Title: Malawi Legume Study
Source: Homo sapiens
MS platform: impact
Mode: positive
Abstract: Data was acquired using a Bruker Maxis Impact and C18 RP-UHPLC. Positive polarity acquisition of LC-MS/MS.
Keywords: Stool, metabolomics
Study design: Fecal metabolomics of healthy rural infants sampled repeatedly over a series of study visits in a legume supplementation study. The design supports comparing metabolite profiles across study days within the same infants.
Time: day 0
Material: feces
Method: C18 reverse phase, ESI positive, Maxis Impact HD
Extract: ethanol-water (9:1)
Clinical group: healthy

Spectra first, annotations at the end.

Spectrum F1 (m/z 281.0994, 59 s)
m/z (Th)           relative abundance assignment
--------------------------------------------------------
104.0529           93
120.0667           108                C4H10NO3+
123.1197           93
135.0310           93                 C5H3N4O+
136.0634           1000
137.0681           142
162.0415           857                C6H4N5O+
163.0419           220
265.2478           149
281.0993           501                C10H13N6O4+ (precursor)
Spectrum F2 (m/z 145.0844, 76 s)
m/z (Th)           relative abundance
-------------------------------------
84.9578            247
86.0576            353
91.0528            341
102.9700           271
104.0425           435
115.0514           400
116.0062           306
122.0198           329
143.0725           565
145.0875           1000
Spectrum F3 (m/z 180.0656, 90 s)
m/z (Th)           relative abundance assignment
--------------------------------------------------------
105.0344           1000               C7H5O+
106.0386           87
116.0010           67
123.0438           84                 C7H7O2+
127.9563           64
139.9787           134
156.9798           74
163.9406           67
164.9848           64
180.0652           308                C9H10NO3+ (precursor)

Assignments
F1 (281.0994): Ion C10H13N6O4+, likely [M+H]+ of C10H12N6O4; structure open.
Chance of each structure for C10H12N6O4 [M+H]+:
  0.34 3-hydroxy-2-(7H-purin-6-ylcarbamoylamino)butanoic acid, CC(O)C(NC(=O)Nc1ncnc2nc[nH]c12)C(=O)O
  0.04 CC(O)C(NC(=O)Nc1ncnc2[nH]ncc12)C(=O)O
  0.03 5-(6-aminopurin-9-yl)-3,4-dihydroxyoxolane-2-carboxamide, NC(=O)C1OC(n2cnc3c(N)ncnc32)C(O)C1O
  0.59 none of these
F2 (145.0844): Unassigned.
F3 (180.0656): The ion is C9H10NO3+.
